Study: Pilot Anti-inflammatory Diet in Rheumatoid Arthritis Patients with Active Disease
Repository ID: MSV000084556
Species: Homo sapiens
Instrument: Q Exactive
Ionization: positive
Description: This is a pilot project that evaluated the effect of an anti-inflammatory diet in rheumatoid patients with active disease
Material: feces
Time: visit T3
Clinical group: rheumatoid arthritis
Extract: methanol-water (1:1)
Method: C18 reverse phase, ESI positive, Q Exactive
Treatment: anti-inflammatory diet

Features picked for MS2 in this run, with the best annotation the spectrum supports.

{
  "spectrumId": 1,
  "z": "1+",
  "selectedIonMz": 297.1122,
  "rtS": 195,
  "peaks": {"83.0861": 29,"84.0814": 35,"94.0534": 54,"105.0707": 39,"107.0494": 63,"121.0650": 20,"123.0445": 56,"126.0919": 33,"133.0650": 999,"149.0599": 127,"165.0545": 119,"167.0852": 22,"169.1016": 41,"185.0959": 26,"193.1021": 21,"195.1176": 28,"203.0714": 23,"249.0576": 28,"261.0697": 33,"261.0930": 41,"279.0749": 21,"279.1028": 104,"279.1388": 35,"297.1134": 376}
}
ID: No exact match. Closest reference: Enterolactone, O=C1OCC(Cc2cccc(O)c2)C1Cc1cccc(O)c1 ([M+H-H2O]+ 281.1172), shifted by +15.9949 (+O). That gives C18H17O4+. The link is tentative.
Fragment ions: 105.0707: C8H9+ | 107.0494: C7H7O+ | 121.0650: C8H9O+ | 123.0445: C7H7O2+ | 133.0650: C9H9O+ | 149.0599: C9H9O2+ | 165.0545: C9H9O3+ | 279.1028: C18H15O3+ (H2O lost) | 297.1134: C18H17O4+ precursor

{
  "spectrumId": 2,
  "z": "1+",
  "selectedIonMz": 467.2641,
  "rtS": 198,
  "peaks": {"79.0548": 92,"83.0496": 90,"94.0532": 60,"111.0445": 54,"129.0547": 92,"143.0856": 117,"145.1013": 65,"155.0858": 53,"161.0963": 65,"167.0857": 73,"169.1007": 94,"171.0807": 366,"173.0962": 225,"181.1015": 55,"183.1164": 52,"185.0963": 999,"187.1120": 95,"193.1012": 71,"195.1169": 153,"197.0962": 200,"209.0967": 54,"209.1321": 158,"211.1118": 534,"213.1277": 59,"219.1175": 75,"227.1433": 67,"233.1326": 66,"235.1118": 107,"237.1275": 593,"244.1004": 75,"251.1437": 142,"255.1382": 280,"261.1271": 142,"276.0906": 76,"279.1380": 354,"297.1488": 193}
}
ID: Ion C25H39O8+, likely [M+H]+ of C25H38O8; structure open. (p = 0.92).
Fragment ions: 79.0548: C6H7+ | 83.0496: C5H7O+ | 111.0445: C6H7O2+ | 129.0547: C6H9O3+ | 143.0856: C11H11+ | 145.1013: C11H13+ | 155.0858: C12H11+ | 161.0963: C11H13O+ | 167.0857: C13H11+ | 169.1007: C13H13+ | 171.0807: C12H11O+ | 173.0962: C12H13O+ | 181.1015: C14H13+ | 183.1164: C14H15+ | 185.0963: C13H13O+ | 187.1120: C13H15O+ | 193.1012: C15H13+ | 195.1169: C15H15+ | 197.0962: C14H13O+ | 209.0967: C15H13O+ | 209.1321: C16H17+ | 211.1118: C15H15O+ | 213.1277: C15H17O+ | 219.1175: C17H15+ | 227.1433: C16H19O+ | 233.1326: C18H17+ | 235.1118: C17H15O+ | 237.1275: C17H17O+ | 251.1437: C18H19O+ | 255.1382: C17H19O2+

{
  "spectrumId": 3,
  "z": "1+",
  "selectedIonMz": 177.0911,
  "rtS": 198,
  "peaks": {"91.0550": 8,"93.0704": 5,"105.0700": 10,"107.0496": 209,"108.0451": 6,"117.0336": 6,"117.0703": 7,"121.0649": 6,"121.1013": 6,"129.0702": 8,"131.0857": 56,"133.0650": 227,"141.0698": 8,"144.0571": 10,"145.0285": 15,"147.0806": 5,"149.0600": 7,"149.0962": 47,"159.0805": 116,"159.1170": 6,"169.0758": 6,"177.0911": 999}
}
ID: Ion formula C11H13O2+; adduct and structure open. (p = 1.00).
Fragment ions: 105.0700: C8H9+ (C3H4O2 lost) | 107.0496: C7H7O+ (C4H6O lost) | 131.0857: C10H11+ (CH2O2 lost) | 133.0650: C9H9O+ (C2H4O lost) | 149.0962: C10H13O+ (CO lost) | 159.0805: C11H11O+ (H2O lost) | 177.0911: C11H13O2+ precursor

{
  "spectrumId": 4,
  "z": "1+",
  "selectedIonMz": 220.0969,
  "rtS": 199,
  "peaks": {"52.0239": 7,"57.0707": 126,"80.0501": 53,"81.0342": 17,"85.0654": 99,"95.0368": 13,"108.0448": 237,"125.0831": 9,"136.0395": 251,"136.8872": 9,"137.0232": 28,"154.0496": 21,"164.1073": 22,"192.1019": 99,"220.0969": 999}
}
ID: Ion formula C12H14NO3+; adduct and structure open. (p = 1.00).
Possible structures (probability): 2-hydroxy-5-(pentanoylamino)benzoic acid, CCCCC(=O)Nc1ccc(O)c(C(=O)O)c1 as [M+H-H2O]+ (in silico) 0.07 | CC(C)CC1=NC(=Cc2ccco2)C(=O)O1 as [M+H]+ 0.06 | not listed 0.87
Fragment ions: 57.0707: C4H9+ | 80.0501: C5H6N+ | 81.0342: C5H5O+ | 85.0654: C5H9O+ | 108.0448: C6H6NO+ | 136.0395: C7H6NO2+ (C5H8O lost) | 137.0232: C7H5O3+ (C5H9N lost) | 154.0496: C7H8NO3+ (C5H6 lost) | 164.1073: C10H14NO+ (C2O2 lost) | 192.1019: C11H14NO2+ (CO lost) | 220.0969: C12H14NO3+ precursor

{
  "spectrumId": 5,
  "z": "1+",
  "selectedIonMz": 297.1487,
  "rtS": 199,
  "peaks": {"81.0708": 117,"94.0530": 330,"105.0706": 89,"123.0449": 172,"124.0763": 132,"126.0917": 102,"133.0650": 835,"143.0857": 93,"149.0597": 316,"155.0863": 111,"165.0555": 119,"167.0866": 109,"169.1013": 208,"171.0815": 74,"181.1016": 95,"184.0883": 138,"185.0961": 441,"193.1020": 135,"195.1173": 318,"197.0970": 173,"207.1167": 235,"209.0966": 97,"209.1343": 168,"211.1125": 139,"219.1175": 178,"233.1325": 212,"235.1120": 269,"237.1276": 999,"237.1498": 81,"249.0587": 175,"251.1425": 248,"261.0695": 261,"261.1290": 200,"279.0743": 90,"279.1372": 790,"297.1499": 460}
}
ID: Ion formula C19H21O3+; adduct and structure open. (p = 0.99).
Fragment ions: 81.0708: C6H9+ | 105.0706: C8H9+ | 123.0449: C7H7O2+ | 133.0650: C9H9O+ | 143.0857: C11H11+ | 149.0597: C9H9O2+ | 155.0863: C12H11+ | 165.0555: C9H9O3+ | 167.0866: C13H11+ | 169.1013: C13H13+ | 171.0815: C12H11O+ | 181.1016: C14H13+ | 184.0883: C13H12O+• | 185.0961: C13H13O+ | 193.1020: C15H13+ | 195.1173: C15H15+ | 197.0970: C14H13O+ | 207.1167: C16H15+ (C3H6O3 lost) | 209.0966: C15H13O+ (C4H8O2 lost) | 211.1125: C15H15O+ (C4H6O2 lost) | 219.1175: C17H15+ (C2H6O3 lost) | 233.1325: C18H17+ (CH2O2 + H2O lost) | 235.1120: C17H15O+ (C2H6O2 lost) | 237.1276: C17H17O+ (C2H4O2 lost) | 251.1425: C18H19O+ (CH2O2 lost) | 297.1499: C19H21O3+ precursor
